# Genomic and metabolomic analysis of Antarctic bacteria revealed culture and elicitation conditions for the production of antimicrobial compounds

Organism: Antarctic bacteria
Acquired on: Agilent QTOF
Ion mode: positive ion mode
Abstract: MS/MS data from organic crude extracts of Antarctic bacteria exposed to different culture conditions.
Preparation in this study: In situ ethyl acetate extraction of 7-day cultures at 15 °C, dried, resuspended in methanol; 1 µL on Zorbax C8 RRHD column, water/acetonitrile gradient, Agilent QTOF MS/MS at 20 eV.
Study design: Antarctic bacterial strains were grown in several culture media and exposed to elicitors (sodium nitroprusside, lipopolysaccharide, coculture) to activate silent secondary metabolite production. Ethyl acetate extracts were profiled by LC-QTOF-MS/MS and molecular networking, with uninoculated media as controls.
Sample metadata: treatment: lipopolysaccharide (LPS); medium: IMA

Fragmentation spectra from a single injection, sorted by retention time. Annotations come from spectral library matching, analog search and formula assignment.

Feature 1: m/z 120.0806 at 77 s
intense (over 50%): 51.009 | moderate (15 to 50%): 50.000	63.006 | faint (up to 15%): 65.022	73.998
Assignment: The ion is C8H10N+. Confidence 0.99.

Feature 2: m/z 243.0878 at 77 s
intense (over 50%): 77.038 [C6H5+] | moderate (15 to 50%): 70.065 | faint (up to 15%): 51.023 [C4H3+]	65.039 [C5H5+]	78.043	89.038 [C7H5+]	91.054 [C7H7+]	103.055 [C8H7+]	104.048 [C7H6N+]	116.048 [C8H6N+]
Assignment: Level 3: C12H10N4O2 | [M+H]+ | lumichrome or isomer | Cc1cc2nc3nc(O)nc(O)c3nc2cc1C

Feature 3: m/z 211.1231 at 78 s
intense (over 50%): 127.054 [C10H7+ loss of C4H8N2]	154.065 [C11H8N+ loss of C3H7N] | moderate (15 to 50%): 77.038 [C6H5+]	101.037 [C8H5+]	102.044	113.038 [C9H5+ loss of C5H10N2]	115.053 [C9H7+ loss of C5H8N2]	128.051 [C9H6N+ loss of C5H9N]	140.047	153.055	155.072 | faint (up to 15%): 88.030	114.046	129.060
Assignment: C14H15N2+; most likely C14H14N2 as [M+H]+. No structure assigned. Confidence 0.95.
Possible structures for C14H14N2 [M+H]+ (probability): 1-propyl-9H-pyrido[3,4-b]indole, CCCc1nccc2c1[nH]c1ccccc12: 41%; other: 59%

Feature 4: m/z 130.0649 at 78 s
intense (over 50%): 51.022 [C4H3+ loss of C5H5N] | moderate (15 to 50%): 50.015 | faint (up to 15%): 52.027	61.007	62.015	74.014	75.018	76.026	77.037 [C6H5+ phenyl]	86.015
Assignment: [M+H]+ of Quinoline (C9H7N); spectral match. c1cnc2ccccc2c1

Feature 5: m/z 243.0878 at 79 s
intense (over 50%): 77.038 [C6H5+] | faint (up to 15%): 51.023 [C4H3+]	65.038 [C5H5+]	69.992	70.066	75.022	78.042	89.039 [C7H5+]	91.053 [C7H7+]	102.047	103.055 [C8H7+]	104.047	114.031	116.049 [C8H6N+]
Assignment: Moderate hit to lumichrome, Cc1cc2nc3nc(O)nc(O)c3nc2cc1C; C12H10N4O2 as [M+H]+. The formula is firmer than the structure.

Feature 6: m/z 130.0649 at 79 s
intense (over 50%): 51.023 [C4H3+ loss of C5H5N] | moderate (15 to 50%): 50.016 | faint (up to 15%): 74.014	75.024
Assignment: Quinoline, C9H7N, [M+H]+, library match (level 2). SMILES c1ccc2ncccc2c1 A positional isomer or stereoisomer could give the same spectrum.

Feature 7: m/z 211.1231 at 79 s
intense (over 50%): 77.038 [C6H5+]	89.038 [C7H5+]	115.053 [C9H7+ loss of C5H8N2]	127.055 [C10H7+ loss of C4H8N2]	128.049 [C9H6N+ loss of C5H9N]	154.065 [C11H8N+ loss of C3H7N] | moderate (15 to 50%): 102.047	103.054 [C8H7+]	113.036	114.041	129.054	140.049 [C10H6N+ loss of C4H9N]	153.054 | faint (up to 15%): 78.043
Assignment: C14H15N2+; most likely C14H14N2 as [M+H]+. No structure assigned. Confidence 0.95.
Possible structures for C14H14N2 [M+H]+ (probability): 1-propyl-9H-pyrido[3,4-b]indole, CCCc1nccc2c1[nH]c1ccccc12: 41%; other: 59%

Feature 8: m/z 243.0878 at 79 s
intense (over 50%): 77.038 [C6H5+] | moderate (15 to 50%): 70.066	89.038 [C7H5+] | faint (up to 15%): 51.023 [C4H3+]	65.038 [C5H5+]	66.045	78.041	91.055 [C7H7+]	101.034 [C3H5N2O2+]	102.044	103.052	104.052	115.051	116.047
Assignment: Formula C12H10N4O2, ion [M+H]+. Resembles lumichrome (Cc1cc2nc3nc(O)nc(O)c3nc2cc1C) but not peak for peak; possibly an isomer.

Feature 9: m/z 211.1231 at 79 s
intense (over 50%): 127.054 [C10H7+ loss of C4H8N2]	128.050 [C9H6N+ loss of C5H9N]	154.063 [C11H8N+ loss of C3H7N] | moderate (15 to 50%): 77.038 [C6H5+]	101.037 [C8H5+]	102.045	114.045	115.054 [C9H7+ loss of C5H8N2]	152.047 [C11H6N+ loss of C3H9N] | faint (up to 15%): 89.039 [C7H5+]	129.053	129.065	153.058	179.061
Assignment: C14H15N2+; most likely C14H14N2 as [M+H]+. No structure assigned. Confidence 0.94.
Possible structures for C14H14N2 [M+H]+ (probability): 1-propyl-9H-pyrido[3,4-b]indole, CCCc1nccc2c1[nH]c1ccccc12: 41%; other: 59%

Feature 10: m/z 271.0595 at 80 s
intense (over 50%): 65.038 [C5H5+]	115.053 [C9H7+] | moderate (15 to 50%): 51.023 [C4H3+]	77.041	78.046	79.017 [C5H3O+]	80.020	81.030	91.052 [C7H7+]	127.050	139.050	141.064	151.055 [C12H7+]	169.062
Assignment: The ion is C15H11O5+. Confidence 1.00.

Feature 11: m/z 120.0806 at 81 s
intense (over 50%): 51.011 | moderate (15 to 50%): 50.003 [C3N+ loss of C5H10] | faint (up to 15%): 53.027	55.922	60.990	62.002 [C4N+ loss of C4H10]	63.008	70.954	75.998	76.010	77.021	92.874
Assignment: The ion is C8H10N+. Confidence 0.99.

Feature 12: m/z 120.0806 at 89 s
intense (over 50%): 50.002 [C3N+ loss of C5H10]	51.009 | moderate (15 to 50%): 52.010	61.997	73.995 | faint (up to 15%): 53.012	53.025	53.980	60.990	63.004	74.004
Assignment: The ion is C8H10N+. Confidence 0.99.

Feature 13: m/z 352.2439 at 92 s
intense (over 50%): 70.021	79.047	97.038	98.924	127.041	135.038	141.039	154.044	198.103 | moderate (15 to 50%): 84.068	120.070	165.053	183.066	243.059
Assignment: No annotation.

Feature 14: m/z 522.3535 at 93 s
intense (over 50%): 86.096 [C5H12N+]	124.999 [C2H6O4P+] | moderate (15 to 50%): 55.054 [C4H7+]	60.080 [C3H10N+]	69.070 [C5H9+]	71.072	98.983 [H4O4P+]	104.107 [C5H14NO+] | faint (up to 15%): 57.070 [C4H9+]	83.085 [C6H11+]	87.098	105.110	166.064	184.076 [C12H10NO+]
Assignment: The ion is C26H53NO7P+. Confidence 0.99.

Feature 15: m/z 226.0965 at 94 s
intense (over 50%): 89.039 [C7H5+] | moderate (15 to 50%): 51.023 [C4H3+]	63.022 [C5H3+]	77.040	78.040	88.019	90.045	91.054 [C7H7+]	102.050	115.043	117.056 | faint (up to 15%): 53.038 [C4H5+]	114.035	116.049 [C8H6N+]
Assignment: The ion is C13H12N3O+. Another ion of the same compound would help confirm this. Confidence 0.91.

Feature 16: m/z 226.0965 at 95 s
intense (over 50%): 77.038 [C6H5+]	89.038 [C7H5+] | moderate (15 to 50%): 51.021	63.020	88.028	90.046	101.035	103.040	114.034	114.046	115.050	116.047	122.065	127.050
Assignment: The ion is C13H12N3O+. Another ion of the same compound would help confirm this. Confidence 0.90.

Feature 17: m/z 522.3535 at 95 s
intense (over 50%): 60.081 [C3H10N+]	86.096 [C5H12N+] | moderate (15 to 50%): 71.072	87.100	98.983 [H4O4P+]	104.106 [C5H14NO+]	124.999 [C2H6O4P+] | faint (up to 15%): 55.054 [C4H7+]	57.069 [C4H9+]	69.068 [C5H9+]	72.081	166.059	184.071 [C5H15NO4P+]
Assignment: [M]+ of C26H53NO7P. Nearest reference: LPC 18:1; the fit is partial.

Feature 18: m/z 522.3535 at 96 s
intense (over 50%): 86.096 [C5H12N+] | moderate (15 to 50%): 60.081 [C3H10N+]	71.074	72.079	98.984 [H4O4P+]	104.106 [C5H14NO+]	124.999 [C2H6O4P+] | faint (up to 15%): 55.054 [C4H7+]	87.097	166.064	184.071 [C5H15NO4P+]
Assignment: [M]+ of C26H53NO7P. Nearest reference: LPC 18:1; the fit is partial. The chain is known only by its carbons and double bonds.

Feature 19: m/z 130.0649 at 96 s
intense (over 50%): 51.022 [C4H3+ loss of C5H5N] | moderate (15 to 50%): 50.015	74.015 | faint (up to 15%): 62.016	63.023 [C5H3+ loss of C4H5N]	75.022	77.040 [C6H5+ phenyl]
Assignment: [M+H]+, C9H7N, c1ccc2ncccc2c1, Quinoline [level 2]

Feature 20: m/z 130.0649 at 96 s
intense (over 50%): 50.015	51.022 [C4H3+ loss of C5H5N] | moderate (15 to 50%): 52.026	74.013	75.021 | faint (up to 15%): 62.018	63.023 [C5H3+ loss of C4H5N]
Assignment: [M+H]+ of Quinoline (C9H7N); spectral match. c1ccc2ncccc2c1

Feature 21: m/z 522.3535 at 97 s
intense (over 50%): 86.096 [C5H12N+]	124.999 [C2H6O4P+] | moderate (15 to 50%): 55.054 [C4H7+]	60.080 [C3H10N+]	98.982 [H4O4P+]	104.106 [C5H14NO+] | faint (up to 15%): 57.070 [C4H9+]	67.055 [C5H7+]	69.069 [C5H9+]	71.071	72.081 [C4H10N+]	87.099	166.064 [C12H8N+]	184.075
Assignment: The ion is C26H53NO7P+. Confidence 0.99.

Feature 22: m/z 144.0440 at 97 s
intense (over 50%): 62.015	63.023 [C5H3+ loss of C4H3NO] | moderate (15 to 50%): 64.026 | faint (up to 15%): 51.022 [C4H3+ loss of C5H3NO]	59.998	61.007	75.020	98.014	113.033
Assignment: The ion is C9H6NO+. Confidence 1.00.

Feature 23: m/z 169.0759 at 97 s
intense (over 50%): 63.023 [C5H3+]	89.038 [C7H5+ loss of C4H4N2]	113.039 [C9H5+ loss of C2H4N2] | moderate (15 to 50%): 51.023 [C4H3+]	64.030	65.038 [C5H5+]	74.017	114.041	115.052	140.049 [C10H6N+ loss of CH3N] | faint (up to 15%): 62.016	77.039 [C6H5+ loss of C5H4N2]	99.019	116.059
Assignment: C11H9N2+; most likely C11H8N2 as [M+H]+. No structure assigned. Confidence 0.98.
Possible structures for C11H8N2 [M+H]+ (probability): Norharman, c1ccc2c(c1)[nH]c1cnccc12: 10%; C1=Cc2c[nH]c3cccc(c23)C=N1: 8%; other: 82%

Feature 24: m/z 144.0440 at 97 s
intense (over 50%): 63.023 [C5H3+ loss of C4H3NO] | moderate (15 to 50%): 62.015	64.025 | faint (up to 15%): 61.008
Assignment: The ion is C9H6NO+. Confidence 1.00.

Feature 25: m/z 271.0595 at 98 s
intense (over 50%): 65.038 [C5H5+]	68.996 [C3HO2+]	91.053 [C7H7+] | moderate (15 to 50%): 66.043	77.039 [C6H5+]	78.043	89.038 [C7H5+]	115.052 [C9H7+]	139.051 | faint (up to 15%): 63.022 [C5H3+]	67.017 [C4H3O+]	92.055	103.055 [C8H7+]	152.062
Assignment: The ion is C15H11O5+. Confidence 1.00.

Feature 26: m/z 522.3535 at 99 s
intense (over 50%): 86.096 [C5H12N+]	124.999 [C2H6O4P+] | moderate (15 to 50%): 60.080 [C3H10N+]	71.072	98.983 [H4O4P+]	104.107 [C5H14NO+] | faint (up to 15%): 55.054 [C4H7+]	57.068	69.068 [C5H9+]	72.077	87.098	105.108	166.062 [C5H13NO3P+]	184.074
Assignment: [M]+ of C26H53NO7P. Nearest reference: LPC 18:1; the fit is partial.

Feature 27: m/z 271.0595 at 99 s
intense (over 50%): 65.038 [C5H5+] | moderate (15 to 50%): 68.996 [C3HO2+]	77.038 [C6H5+]	91.055 [C7H7+]	103.054 [C8H7+]	115.052 [C9H7+]	127.052 | faint (up to 15%): 52.025	55.017 [C3H3O+]	56.049	116.047	116.061	118.039	139.056
Assignment: The ion is C15H11O5+. Confidence 1.00.

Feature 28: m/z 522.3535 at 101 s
intense (over 50%): 86.096 [C5H12N+]	104.107 [C5H14NO+]	124.999 [C2H6O4P+] | moderate (15 to 50%): 60.081 [C3H10N+]	71.073	98.983 [H4O4P+] | faint (up to 15%): 55.053 [C4H7+]	57.033 [C3H5O+]	69.068 [C5H9+]	72.080	87.098	93.067	166.058	184.071
Assignment: [M]+ of C26H53NO7P. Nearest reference: LPC 18:1; the fit is partial. Double-bond position and branching are not determined.

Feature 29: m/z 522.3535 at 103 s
intense (over 50%): 86.096 [C5H12N+]	104.106 [C5H14NO+]	124.999 [C2H6O4P+] | moderate (15 to 50%): 55.055 [C4H7+]	60.081 [C3H10N+]	98.983 [H4O4P+] | faint (up to 15%): 56.048	57.070 [C4H9+]	67.053 [C5H7+]	69.070 [C5H9+]	71.071	72.080 [C4H10N+]	166.062 [C5H13NO3P+]	184.072 [C5H15NO4P+]
Assignment: The ion is C26H53NO7P+. Class: Glycerophospholipids. Confidence 0.99.

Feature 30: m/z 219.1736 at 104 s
intense (over 50%): 65.038 [C5H5+]	77.037 [C6H5+]	91.055 [C7H7+] | moderate (15 to 50%): 51.023 [C4H3+]	53.038 [C4H5+]	78.044	79.055 [C6H7+]	103.054 [C8H7+]	105.069 [C8H9+]	115.052 [C9H7+]	116.059	127.050	128.058	129.073
Assignment: The ion is C15H23O+. Confidence 0.99.
